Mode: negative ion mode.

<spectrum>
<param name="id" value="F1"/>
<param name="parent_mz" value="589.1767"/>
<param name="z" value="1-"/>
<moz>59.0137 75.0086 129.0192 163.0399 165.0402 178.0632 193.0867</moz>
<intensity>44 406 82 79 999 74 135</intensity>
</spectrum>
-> Ion C25H33O16-; neutral C25H34O16, RDBE 9; structure open. Collision energy 27.5.
Annotated peaks: m/z 193.0867 C11H13O3- | m/z 165.0402 C5H9O6- | m/z 163.0399 C9H7O3- | m/z 129.0192 C5H5O4- | m/z 75.0086 C2H3O3- | m/z 59.0137 C2H3O2-

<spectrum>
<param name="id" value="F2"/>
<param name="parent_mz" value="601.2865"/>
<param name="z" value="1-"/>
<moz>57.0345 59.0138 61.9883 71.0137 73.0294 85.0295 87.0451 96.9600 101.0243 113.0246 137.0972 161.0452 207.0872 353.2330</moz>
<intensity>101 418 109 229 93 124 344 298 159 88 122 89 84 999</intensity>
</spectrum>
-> The ion is C29H45O13-. (p = 0.98). Collision energy 27.5.
Annotated peaks: m/z 353.2330 C20H33O5- | m/z 207.0872 C8H15O6- | m/z 161.0452 C6H9O5- | m/z 137.0972 C9H13O- | m/z 113.0246 C5H5O3- | m/z 101.0243 C4H5O3- | m/z 87.0451 C4H7O2- | m/z 85.0295 C4H5O2- | m/z 73.0294 C3H5O2- | m/z 71.0137 C3H3O2- | m/z 59.0138 C2H3O2- | m/z 57.0345 C3H5O-

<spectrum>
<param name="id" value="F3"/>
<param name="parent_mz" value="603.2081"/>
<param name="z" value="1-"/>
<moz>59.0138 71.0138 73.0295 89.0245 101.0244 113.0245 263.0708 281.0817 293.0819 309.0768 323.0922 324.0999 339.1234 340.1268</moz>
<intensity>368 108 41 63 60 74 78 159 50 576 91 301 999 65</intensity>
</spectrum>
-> The ion is C30H35O13-. (p = 0.93). Collision energy 27.5.
Annotated peaks: m/z 339.1234 C20H19O5- | m/z 324.0999 C19H16O5-• | m/z 323.0922 C19H15O5- | m/z 309.0768 C18H13O5- | m/z 293.0819 C18H13O4- | m/z 281.0817 C17H13O4- | m/z 263.0708 C17H11O3- | m/z 113.0245 C5H5O3- | m/z 101.0244 C4H5O3- | m/z 89.0245 C3H5O3- | m/z 73.0295 C3H5O2- | m/z 71.0138 C3H3O2- | m/z 59.0138 C2H3O2-

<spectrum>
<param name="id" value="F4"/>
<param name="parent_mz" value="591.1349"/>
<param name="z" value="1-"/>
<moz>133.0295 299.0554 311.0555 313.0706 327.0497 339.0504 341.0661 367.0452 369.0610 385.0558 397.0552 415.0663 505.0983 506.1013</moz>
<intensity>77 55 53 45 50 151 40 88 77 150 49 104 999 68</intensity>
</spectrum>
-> C27H27O15-; most likely C27H28O15 as [M-H]-. No structure assigned. (p = 0.99). Collision energy 27.5.
Annotated peaks: m/z 505.0983 C23H21O13- (loss of C4H6O2) | m/z 415.0663 C20H15O10- | m/z 385.0558 C19H13O9- | m/z 369.0610 C19H13O8- | m/z 367.0452 C19H11O8- | m/z 341.0661 C18H13O7- | m/z 339.0504 C18H11O7- | m/z 311.0555 C17H11O6- | m/z 299.0554 C16H11O6- | m/z 133.0295 C8H5O2-

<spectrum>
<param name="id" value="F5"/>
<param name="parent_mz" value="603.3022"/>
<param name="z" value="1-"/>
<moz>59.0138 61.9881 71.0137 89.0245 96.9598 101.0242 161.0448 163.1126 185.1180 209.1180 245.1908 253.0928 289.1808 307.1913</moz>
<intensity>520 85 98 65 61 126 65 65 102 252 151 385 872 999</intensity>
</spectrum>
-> The ion is C29H47O13-. (p = 0.95). Collision energy 27.5.
Annotated peaks: m/z 307.1913 C18H27O4- | m/z 289.1808 C18H25O3- | m/z 253.0928 C9H17O8- | m/z 245.1908 C17H25O- | m/z 209.1180 C12H17O3- | m/z 185.1180 C10H17O3- | m/z 163.1126 C11H15O- | m/z 161.0448 C6H9O5- | m/z 101.0242 C4H5O3- | m/z 89.0245 C3H5O3- | m/z 71.0137 C3H3O2- | m/z 59.0138 C2H3O2-

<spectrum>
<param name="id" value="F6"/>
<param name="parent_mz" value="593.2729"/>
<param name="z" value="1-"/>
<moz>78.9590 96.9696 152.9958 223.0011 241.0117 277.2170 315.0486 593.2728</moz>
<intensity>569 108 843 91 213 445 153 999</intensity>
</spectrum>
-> Level 3: LPI 18:3 | C27H47O12P | [M-H]-. Collision energy 27.5.
Annotated peaks: m/z 593.2728 precursor | m/z 315.0486 C9H16O10P- | m/z 277.2170 C18H29O2- | m/z 241.0117 C6H10O8P- | m/z 223.0011 C6H8O7P- | m/z 152.9958 C3H6O5P- | m/z 96.9696 H2O4P- | m/z 78.9590 O3P-

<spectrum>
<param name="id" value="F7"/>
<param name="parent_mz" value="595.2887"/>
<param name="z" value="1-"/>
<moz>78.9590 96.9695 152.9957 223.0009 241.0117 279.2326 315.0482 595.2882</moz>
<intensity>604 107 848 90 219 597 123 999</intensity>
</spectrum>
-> lysophosphatidylinositol; LPI 18:2; C27H49O12P; [M-H]-. Collision energy 27.5.
Annotated peaks: m/z 595.2882 precursor | m/z 315.0482 C9H16O10P- | m/z 279.2326 C18H31O2- | m/z 241.0117 C6H10O8P- | m/z 223.0009 C6H8O7P- | m/z 152.9957 C3H6O5P- | m/z 96.9695 H2O4P- | m/z 78.9590 O3P-

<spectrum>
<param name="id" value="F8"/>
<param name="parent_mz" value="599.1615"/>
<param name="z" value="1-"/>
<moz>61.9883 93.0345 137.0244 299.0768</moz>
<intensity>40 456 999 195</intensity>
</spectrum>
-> The ion is C26H31O16-. (p = 1.00). Collision energy 27.5.
Structure candidates for C13H16O8 [2M-H]-, most likely first: Benzoic acid + 1O, O-Hex, O=C(O)c1ccccc1OC1OC(CO)C(O)C(O)C1O, p=0.24 | other, p=0.76
Annotated peaks: m/z 299.0768 C13H15O8- | m/z 137.0244 C7H5O3- | m/z 93.0345 C6H5O-

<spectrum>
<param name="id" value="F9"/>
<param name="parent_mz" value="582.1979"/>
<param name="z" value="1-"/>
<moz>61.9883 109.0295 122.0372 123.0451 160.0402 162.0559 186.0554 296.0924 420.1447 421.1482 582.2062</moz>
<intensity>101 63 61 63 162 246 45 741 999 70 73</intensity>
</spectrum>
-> The ion is C30H32NO11-. Likely class: Protoberberine alkaloids and derivatives. (p = 1.00). Collision energy 27.5.
Annotated peaks: m/z 420.1447 C24H22NO6- | m/z 296.0924 C17H14NO4- | m/z 186.0554 C11H8NO2- | m/z 162.0559 C9H8NO2- | m/z 160.0402 C9H6NO2- | m/z 123.0451 C7H7O2- | m/z 109.0295 C6H5O2-

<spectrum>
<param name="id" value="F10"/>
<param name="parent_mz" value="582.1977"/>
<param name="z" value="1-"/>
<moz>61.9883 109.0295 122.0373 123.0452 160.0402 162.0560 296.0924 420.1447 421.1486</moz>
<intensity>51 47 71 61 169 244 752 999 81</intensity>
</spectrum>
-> C30H32NO11-; most likely C30H33NO11 as [M-H]-. No structure assigned. Likely class: Protoberberine alkaloids and derivatives. (p = 0.99). Collision energy 27.5.
Annotated peaks: m/z 420.1447 C24H22NO6- | m/z 296.0924 C17H14NO4- | m/z 162.0560 C9H8NO2- | m/z 160.0402 C9H6NO2- | m/z 123.0452 C7H7O2- | m/z 109.0295 C6H5O2-

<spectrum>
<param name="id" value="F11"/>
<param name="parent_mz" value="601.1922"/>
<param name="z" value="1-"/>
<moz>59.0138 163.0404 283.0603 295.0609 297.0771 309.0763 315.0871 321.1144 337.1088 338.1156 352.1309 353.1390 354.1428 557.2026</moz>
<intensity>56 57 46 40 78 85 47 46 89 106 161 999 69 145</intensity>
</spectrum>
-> C30H33O13-; most likely C30H34O13 as [M-H]-. No structure assigned. (p = 0.99). Collision energy 27.5.
Annotated peaks: m/z 557.2026 C29H33O11- (loss of CO2) | m/z 353.1390 C21H21O5- | m/z 352.1309 C21H20O5-• | m/z 338.1156 C20H18O5-• | m/z 337.1088 C20H17O5- | m/z 321.1144 C20H17O4- | m/z 315.0871 C17H15O6- | m/z 309.0763 C18H13O5- | m/z 297.0771 C17H13O5- | m/z 295.0609 C17H11O5- | m/z 163.0404 C9H7O3- | m/z 59.0138 C2H3O2-

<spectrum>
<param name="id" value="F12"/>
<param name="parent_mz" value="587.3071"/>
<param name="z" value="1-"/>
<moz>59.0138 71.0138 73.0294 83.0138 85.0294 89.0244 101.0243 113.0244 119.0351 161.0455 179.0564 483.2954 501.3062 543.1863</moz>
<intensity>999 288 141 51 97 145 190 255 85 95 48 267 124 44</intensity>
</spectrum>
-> Level 3: related to the [M-H]- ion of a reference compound, C=C1C(OC2OC(CO)C(O)C(O)C2O)CC2C(C)(C)C(O)CCC2(C)C1CCC(C)=CCOC(=O)CC(=O)O, with +H2O (+18.0106 Da). Ion formula C29H47O12-. Most simply water added: a hydrated form, or a less dehydrated ion of the same compound, position undetermined. The scaffold is a hypothesis. Collision energy 27.5.
Annotated peaks: m/z 501.3062 C26H45O9- (loss of C3H2O3) | m/z 483.2954 C26H43O8- | m/z 179.0564 C6H11O6- | m/z 161.0455 C6H9O5- | m/z 119.0351 C4H7O4- | m/z 113.0244 C5H5O3- | m/z 101.0243 C4H5O3- | m/z 89.0244 C3H5O3- | m/z 85.0294 C4H5O2- | m/z 83.0138 C4H3O2- | m/z 73.0294 C3H5O2- | m/z 71.0138 C3H3O2- | m/z 59.0138 C2H3O2-

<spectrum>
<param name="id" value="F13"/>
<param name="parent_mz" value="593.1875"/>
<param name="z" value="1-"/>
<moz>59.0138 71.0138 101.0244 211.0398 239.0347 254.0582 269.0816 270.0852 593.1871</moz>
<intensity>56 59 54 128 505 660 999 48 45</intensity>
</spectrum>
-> C28H33O14-; most likely C28H34O14 as [M-H]-. No structure assigned. (p = 0.99). Collision energy 27.5.
Annotated peaks: m/z 593.1871 precursor | m/z 269.0816 C16H13O4- | m/z 254.0582 C15H10O4-• | m/z 211.0398 C13H7O3- | m/z 101.0244 C4H5O3- | m/z 71.0138 C3H3O2- | m/z 59.0138 C2H3O2-

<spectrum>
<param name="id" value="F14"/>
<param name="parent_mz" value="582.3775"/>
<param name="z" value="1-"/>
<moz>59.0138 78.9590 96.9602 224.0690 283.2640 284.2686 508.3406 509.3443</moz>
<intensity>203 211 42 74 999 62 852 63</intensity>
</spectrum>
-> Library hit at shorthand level: LPC 18:0 | C26H54NO7P | [M+CH3COO]-. The spectrum gives chain length, not branching or attachment site. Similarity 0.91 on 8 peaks. Collision energy 27.5.
Annotated peaks: m/z 508.3406 C25H51NO7P- (loss of C3H6O2) | m/z 283.2640 C18H35O2- | m/z 224.0690 C7H15NO5P- | m/z 78.9590 O3P-

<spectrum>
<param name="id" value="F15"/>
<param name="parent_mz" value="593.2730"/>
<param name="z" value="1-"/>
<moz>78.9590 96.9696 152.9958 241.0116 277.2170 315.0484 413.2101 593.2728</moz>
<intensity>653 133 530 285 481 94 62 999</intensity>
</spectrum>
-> [M-H]- of LPI 18:3, C27H47O12P (rule-based lipid annotation). Double-bond position and branching are not determined. Collision energy 27.5.
Annotated peaks: m/z 593.2728 precursor | m/z 413.2101 C21H34O6P- | m/z 315.0484 C9H16O10P- | m/z 277.2170 C18H29O2- | m/z 241.0116 C6H10O8P- | m/z 152.9958 C3H6O5P- | m/z 96.9696 H2O4P- | m/z 78.9590 O3P-

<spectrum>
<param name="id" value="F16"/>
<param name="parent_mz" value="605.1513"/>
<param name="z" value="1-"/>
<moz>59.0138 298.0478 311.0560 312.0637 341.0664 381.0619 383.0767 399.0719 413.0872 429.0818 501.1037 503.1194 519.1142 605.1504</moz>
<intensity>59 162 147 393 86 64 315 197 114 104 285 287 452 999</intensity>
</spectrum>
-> C28H29O15-; most likely C28H30O15 as [M-H]-. No structure assigned. (p = 0.99). Collision energy 27.5.
Annotated peaks: m/z 605.1504 precursor | m/z 519.1142 C24H23O13- (loss of C4H6O2) | m/z 503.1194 C24H23O12- | m/z 501.1037 C24H21O12- | m/z 429.0818 C21H17O10- | m/z 413.0872 C21H17O9- | m/z 399.0719 C20H15O9- | m/z 383.0767 C20H15O8- | m/z 381.0619 C20H13O8- | m/z 341.0664 C18H13O7- | m/z 312.0637 C17H12O6-• | m/z 311.0560 C17H11O6- | m/z 298.0478 C16H10O6-• | m/z 59.0138 C2H3O2-

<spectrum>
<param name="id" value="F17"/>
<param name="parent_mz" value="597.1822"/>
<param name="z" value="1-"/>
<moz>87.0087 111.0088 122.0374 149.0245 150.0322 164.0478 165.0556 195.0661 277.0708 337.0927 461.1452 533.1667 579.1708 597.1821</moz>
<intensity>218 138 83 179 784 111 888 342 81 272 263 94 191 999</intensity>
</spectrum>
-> The ion is C27H33O15-. (p = 0.95). Collision energy 27.5.
Annotated peaks: m/z 597.1821 precursor | m/z 579.1708 C27H31O14- (loss of H2O) | m/z 533.1667 C26H29O12- (loss of CH2O2 + H2O) | m/z 461.1452 C23H25O10- | m/z 337.0927 C16H17O8- | m/z 195.0661 C10H11O4- | m/z 165.0556 C9H9O3- | m/z 164.0478 C9H8O3-• | m/z 150.0322 C8H6O3-• | m/z 149.0245 C8H5O3- | m/z 111.0088 C5H3O3- | m/z 87.0087 C3H3O3-

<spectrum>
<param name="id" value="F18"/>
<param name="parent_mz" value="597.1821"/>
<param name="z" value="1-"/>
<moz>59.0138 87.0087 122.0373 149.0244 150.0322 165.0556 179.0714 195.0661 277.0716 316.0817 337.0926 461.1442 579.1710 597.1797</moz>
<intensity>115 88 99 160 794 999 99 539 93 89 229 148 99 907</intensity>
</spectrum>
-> The ion is C27H33O15-. (p = 0.95). Collision energy 27.5.
Annotated peaks: m/z 597.1797 precursor | m/z 579.1710 C27H31O14- (loss of H2O) | m/z 461.1442 C23H25O10- | m/z 337.0926 C16H17O8- | m/z 277.0716 C14H13O6- | m/z 195.0661 C10H11O4- | m/z 179.0714 C10H11O3- | m/z 165.0556 C9H9O3- | m/z 150.0322 C8H6O3-• | m/z 149.0244 C8H5O3- | m/z 87.0087 C3H3O3- | m/z 59.0138 C2H3O2-

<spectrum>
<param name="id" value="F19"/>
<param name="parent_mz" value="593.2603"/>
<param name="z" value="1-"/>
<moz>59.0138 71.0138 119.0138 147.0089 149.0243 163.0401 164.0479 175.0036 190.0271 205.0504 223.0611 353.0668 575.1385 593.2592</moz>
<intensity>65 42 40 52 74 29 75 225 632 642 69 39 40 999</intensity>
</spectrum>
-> C30H41O12-; most likely C30H42O12 as [M-H]-. No structure assigned. (p = 0.98). Collision energy 27.5.
Annotated peaks: m/z 593.2592 precursor | m/z 223.0611 C11H11O5- | m/z 205.0504 C11H9O4- | m/z 190.0271 C10H6O4-• | m/z 164.0479 C9H8O3-• | m/z 163.0401 C9H7O3- | m/z 149.0243 C8H5O3- | m/z 71.0138 C3H3O2- | m/z 59.0138 C2H3O2-

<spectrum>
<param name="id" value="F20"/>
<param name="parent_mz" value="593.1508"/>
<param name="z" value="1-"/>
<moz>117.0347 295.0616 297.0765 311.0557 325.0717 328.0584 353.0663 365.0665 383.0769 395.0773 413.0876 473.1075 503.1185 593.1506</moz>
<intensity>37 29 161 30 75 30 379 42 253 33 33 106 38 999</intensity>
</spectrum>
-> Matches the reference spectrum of Vicenin 2. Formula C27H30O15, ion [M-H]-, structure O=c1cc(-c2ccc(O)cc2)oc2c(C3OC(CO)C(O)C(O)C3O)c(O)c(C3OC(CO)C(O)C(O)C3O)c(O)c12. Compound class: Phenylpropanoids and polyketides > Flavonoids. Collision energy 27.5.
Annotated peaks: m/z 593.1506 precursor | m/z 503.1185 C24H23O12- (loss of C3H6O3) | m/z 413.0876 C21H17O9- | m/z 395.0773 C21H15O8- | m/z 383.0769 C20H15O8- | m/z 365.0665 C20H13O7- | m/z 353.0663 C19H13O7- | m/z 325.0717 C18H13O6- | m/z 311.0557 C17H11O6- | m/z 297.0765 C17H13O5- | m/z 295.0616 C17H11O5- | m/z 117.0347 C8H5O-

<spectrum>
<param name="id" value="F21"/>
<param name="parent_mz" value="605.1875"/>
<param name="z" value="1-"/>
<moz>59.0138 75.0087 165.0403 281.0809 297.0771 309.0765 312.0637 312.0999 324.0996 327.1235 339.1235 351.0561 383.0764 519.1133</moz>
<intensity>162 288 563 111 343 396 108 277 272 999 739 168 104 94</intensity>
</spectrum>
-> C29H33O14-; most likely C29H34O14 as [M-H]-. No structure assigned. (p = 0.93). Collision energy 27.5.
Annotated peaks: m/z 519.1133 C24H23O13- (loss of C5H10O) | m/z 383.0764 C20H15O8- | m/z 351.0561 C12H15O12- | m/z 339.1235 C20H19O5- | m/z 327.1235 C19H19O5- | m/z 324.0996 C19H16O5-• | m/z 312.0999 C18H16O5-• | m/z 312.0637 C17H12O6-• | m/z 309.0765 C18H13O5- | m/z 297.0771 C17H13O5- | m/z 165.0403 C5H9O6- | m/z 75.0087 C2H3O3- | m/z 59.0138 C2H3O2-

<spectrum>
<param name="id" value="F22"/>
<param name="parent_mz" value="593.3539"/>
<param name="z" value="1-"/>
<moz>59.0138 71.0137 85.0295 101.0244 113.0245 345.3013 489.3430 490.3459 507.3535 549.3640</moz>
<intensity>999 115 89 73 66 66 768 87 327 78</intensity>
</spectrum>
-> C29H53O12-; most likely C29H54O12 as [M-H]-. No structure assigned. (p = 0.96). Collision energy 27.5.
Annotated peaks: m/z 549.3640 C28H53O10- (loss of CO2) | m/z 507.3535 C26H51O9- (loss of C3H2O3) | m/z 489.3430 C26H49O8- | m/z 345.3013 C20H41O4- | m/z 113.0245 C5H5O3- | m/z 101.0244 C4H5O3- | m/z 85.0295 C4H5O2- | m/z 71.0137 C3H3O2- | m/z 59.0138 C2H3O2-

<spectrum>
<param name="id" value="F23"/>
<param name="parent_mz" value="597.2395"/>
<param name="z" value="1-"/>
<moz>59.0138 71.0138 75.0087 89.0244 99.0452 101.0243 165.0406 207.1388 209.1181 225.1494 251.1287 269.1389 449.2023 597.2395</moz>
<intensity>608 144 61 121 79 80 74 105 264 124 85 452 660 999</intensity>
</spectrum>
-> C25H41O16-; most likely C25H42O16 as [M-H]-. No structure assigned. (p = 0.98). Collision energy 27.5.
Annotated peaks: m/z 597.2395 precursor | m/z 449.2023 C20H33O11- | m/z 269.1389 C14H21O5- | m/z 251.1287 C14H19O4- | m/z 225.1494 C13H21O3- | m/z 209.1181 C12H17O3- | m/z 207.1388 C13H19O2- | m/z 165.0406 C5H9O6- | m/z 101.0243 C4H5O3- | m/z 99.0452 C5H7O2- | m/z 89.0244 C3H5O3- | m/z 75.0087 C2H3O3- | m/z 71.0138 C3H3O2- | m/z 59.0138 C2H3O2-

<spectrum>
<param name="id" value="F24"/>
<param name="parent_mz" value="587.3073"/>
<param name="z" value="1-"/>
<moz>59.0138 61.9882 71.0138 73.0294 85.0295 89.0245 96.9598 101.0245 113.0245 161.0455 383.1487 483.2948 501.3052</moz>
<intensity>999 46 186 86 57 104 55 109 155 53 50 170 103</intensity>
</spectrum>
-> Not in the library, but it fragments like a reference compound (C=C1C(OC2OC(CO)C(O)C(O)C2O)CC2C(C)(C)C(O)CCC2(C)C1CCC(C)=CCOC(=O)CC(=O)O) offset by +18.0106 = +H2O. That gives C29H47O12-. Probably water added: a hydrated form, or a less dehydrated ion of the same compound; the site is not known. The link is tentative. Collision energy 27.5.
Annotated peaks: m/z 161.0455 C6H9O5- | m/z 113.0245 C5H5O3- | m/z 101.0245 C4H5O3- | m/z 89.0245 C3H5O3- | m/z 85.0295 C4H5O2- | m/z 73.0294 C3H5O2- | m/z 71.0138 C3H3O2- | m/z 59.0138 C2H3O2-

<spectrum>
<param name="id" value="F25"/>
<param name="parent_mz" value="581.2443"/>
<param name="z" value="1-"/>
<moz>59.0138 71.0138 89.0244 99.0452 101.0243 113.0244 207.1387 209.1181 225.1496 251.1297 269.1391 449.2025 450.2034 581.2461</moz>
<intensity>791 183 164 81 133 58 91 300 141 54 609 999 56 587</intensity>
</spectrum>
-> The ion is C25H41O15-. (p = 0.98). Collision energy 27.5.
Annotated peaks: m/z 581.2461 precursor | m/z 449.2025 C20H33O11- | m/z 269.1391 C14H21O5- | m/z 251.1297 C14H19O4- | m/z 225.1496 C13H21O3- | m/z 209.1181 C12H17O3- | m/z 207.1387 C13H19O2- | m/z 113.0244 C5H5O3- | m/z 101.0243 C4H5O3- | m/z 99.0452 C5H7O2- | m/z 89.0244 C3H5O3- | m/z 71.0138 C3H3O2- | m/z 59.0138 C2H3O2-

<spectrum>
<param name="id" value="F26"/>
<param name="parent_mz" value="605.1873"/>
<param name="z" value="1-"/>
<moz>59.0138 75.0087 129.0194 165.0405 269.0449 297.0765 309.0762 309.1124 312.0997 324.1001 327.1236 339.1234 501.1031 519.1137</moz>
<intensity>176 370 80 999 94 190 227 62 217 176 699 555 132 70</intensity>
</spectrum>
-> C29H33O14-; most likely C29H34O14 as [M-H]-. No structure assigned. (p = 0.91). Collision energy 27.5.
Annotated peaks: m/z 519.1137 C24H23O13- (loss of C5H10O) | m/z 501.1031 C24H21O12- | m/z 339.1234 C20H19O5- | m/z 327.1236 C19H19O5- | m/z 324.1001 C19H16O5-• | m/z 312.0997 C18H16O5-• | m/z 309.1124 C19H17O4- | m/z 309.0762 C18H13O5- | m/z 297.0765 C17H13O5- | m/z 269.0449 C15H9O5- | m/z 165.0405 C5H9O6- | m/z 129.0194 C5H5O4- | m/z 75.0087 C2H3O3- | m/z 59.0138 C2H3O2-

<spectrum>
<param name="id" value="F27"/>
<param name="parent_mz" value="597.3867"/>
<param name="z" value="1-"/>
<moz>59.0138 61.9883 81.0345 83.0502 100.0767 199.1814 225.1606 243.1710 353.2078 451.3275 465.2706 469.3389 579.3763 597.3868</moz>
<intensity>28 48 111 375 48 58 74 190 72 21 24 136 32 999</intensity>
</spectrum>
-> The ion is C30H53N4O8-. Likely class: Fatty Acyls. (p = 1.00). Collision energy 27.5.
Annotated peaks: m/z 597.3868 precursor | m/z 579.3763 C30H51N4O7- (loss of H2O) | m/z 469.3389 C24H45N4O5- | m/z 465.2706 C23H37N4O6- | m/z 451.3275 C23H47O8- | m/z 353.2078 C18H29N2O5- | m/z 243.1710 C12H23N2O3- | m/z 225.1606 C12H21N2O2- | m/z 199.1814 C11H23N2O- | m/z 100.0767 C5H10NO- | m/z 83.0502 C5H7O- | m/z 81.0345 C5H5O- | m/z 59.0138 C2H3O2-

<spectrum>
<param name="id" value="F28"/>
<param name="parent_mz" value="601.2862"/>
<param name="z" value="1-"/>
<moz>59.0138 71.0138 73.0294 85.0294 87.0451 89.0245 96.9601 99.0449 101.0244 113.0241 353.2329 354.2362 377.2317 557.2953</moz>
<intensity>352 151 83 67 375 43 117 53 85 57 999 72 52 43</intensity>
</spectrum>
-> C29H45O13-; most likely C29H46O13 as [M-H]-. No structure assigned. Likely class: Prenol lipids. (p = 0.93). Collision energy 27.5.
Annotated peaks: m/z 557.2953 C28H45O11- (loss of CO2) | m/z 353.2329 C20H33O5- | m/z 113.0241 C5H5O3- | m/z 101.0244 C4H5O3- | m/z 99.0449 C5H7O2- | m/z 89.0245 C3H5O3- | m/z 87.0451 C4H7O2- | m/z 85.0294 C4H5O2- | m/z 73.0294 C3H5O2- | m/z 71.0138 C3H3O2- | m/z 59.0138 C2H3O2-

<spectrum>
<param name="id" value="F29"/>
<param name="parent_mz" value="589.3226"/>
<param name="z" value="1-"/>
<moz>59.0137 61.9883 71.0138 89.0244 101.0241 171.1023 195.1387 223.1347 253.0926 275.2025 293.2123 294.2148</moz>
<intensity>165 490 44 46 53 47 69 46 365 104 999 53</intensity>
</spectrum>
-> The ion is C29H49O12-. (p = 0.97). Collision energy 27.5.
Annotated peaks: m/z 293.2123 C18H29O3- | m/z 275.2025 C18H27O2- | m/z 253.0926 C9H17O8- | m/z 223.1347 C13H19O3- | m/z 195.1387 C12H19O2- | m/z 171.1023 C9H15O3- | m/z 101.0241 C4H5O3- | m/z 89.0244 C3H5O3- | m/z 71.0138 C3H3O2- | m/z 59.0137 C2H3O2-

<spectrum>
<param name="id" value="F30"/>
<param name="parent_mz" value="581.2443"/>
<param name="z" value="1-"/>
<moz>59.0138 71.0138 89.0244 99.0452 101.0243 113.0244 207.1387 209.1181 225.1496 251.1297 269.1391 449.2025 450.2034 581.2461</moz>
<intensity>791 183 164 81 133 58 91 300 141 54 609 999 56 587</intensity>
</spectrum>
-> The ion is C25H41O15-. (p = 0.98). Collision energy 27.5.
Annotated peaks: m/z 581.2461 precursor | m/z 449.2025 C20H33O11- | m/z 269.1391 C14H21O5- | m/z 251.1297 C14H19O4- | m/z 225.1496 C13H21O3- | m/z 209.1181 C12H17O3- | m/z 207.1387 C13H19O2- | m/z 113.0244 C5H5O3- | m/z 101.0243 C4H5O3- | m/z 99.0452 C5H7O2- | m/z 89.0244 C3H5O3- | m/z 71.0138 C3H3O2- | m/z 59.0138 C2H3O2-

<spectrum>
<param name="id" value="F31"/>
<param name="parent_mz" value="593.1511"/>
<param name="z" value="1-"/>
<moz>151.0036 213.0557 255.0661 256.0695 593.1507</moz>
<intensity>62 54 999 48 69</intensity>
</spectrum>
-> C27H29O15-; most likely C27H30O15 as [M-H]-. No structure assigned. Likely class: Flavonoids. (p = 0.99). Collision energy 27.5.
Structure candidates for C27H30O15 [M-H]-, most likely first: O=C1CC(c2ccccc2)Oc2cc(OC3OC(C(=O)O)C(O)C(O)C3OC3OC(CO)C(O)C(O)C3O)cc(O)c21 (in silico), p=0.12 | O=C1CC(c2ccccc2)Oc2cc(OC3OC(CO)C(O)C(O)C3OC3OC(C(=O)O)C(O)C(O)C3O)cc(O)c21 (in silico), p=0.03 | other, p=0.85
Annotated peaks: m/z 593.1507 precursor | m/z 255.0661 C15H11O4- | m/z 213.0557 C13H9O3-

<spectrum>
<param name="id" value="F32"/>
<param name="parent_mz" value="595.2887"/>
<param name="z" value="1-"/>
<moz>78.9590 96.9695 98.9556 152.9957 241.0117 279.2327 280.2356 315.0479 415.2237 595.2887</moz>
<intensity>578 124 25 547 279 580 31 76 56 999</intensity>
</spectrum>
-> Level 3: LPI 18:2 | C27H49O12P | [M-H]-. Collision energy 27.5.
Annotated peaks: m/z 595.2887 precursor | m/z 315.0479 C9H16O10P- | m/z 279.2327 C18H31O2- | m/z 241.0117 C6H10O8P- | m/z 152.9957 C3H6O5P- | m/z 96.9695 H2O4P- | m/z 78.9590 O3P-

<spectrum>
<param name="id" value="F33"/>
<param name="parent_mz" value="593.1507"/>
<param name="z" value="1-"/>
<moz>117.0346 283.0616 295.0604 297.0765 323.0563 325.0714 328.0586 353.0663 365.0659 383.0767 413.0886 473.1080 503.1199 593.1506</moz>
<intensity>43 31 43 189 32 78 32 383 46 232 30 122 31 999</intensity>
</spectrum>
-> Level 2: Vicenin 2 | C27H30O15 | [M-H]- | c12oc(-c3ccc(O)cc3)cc(=O)c1c(O)c(C1OC(CO)C(O)C(O)C1O)c(O)c2C1OC(CO)C(O)C(O)C1O. Collision energy 27.5.
Annotated peaks: m/z 593.1506 precursor | m/z 503.1199 C24H23O12- (loss of C3H6O3) | m/z 473.1080 C23H21O11- | m/z 413.0886 C21H17O9- | m/z 383.0767 C20H15O8- | m/z 365.0659 C20H13O7- | m/z 353.0663 C19H13O7- | m/z 325.0714 C18H13O6- | m/z 323.0563 C18H11O6- | m/z 297.0765 C17H13O5- | m/z 295.0604 C17H11O5- | m/z 283.0616 C16H11O5- | m/z 117.0346 C8H5O-

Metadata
Study organism: Erythrina variegata
Mass spectrometer: Q Exactive
Dataset: Reference metabolome of Erythrina variegata, several tissues, redundant spectra removed
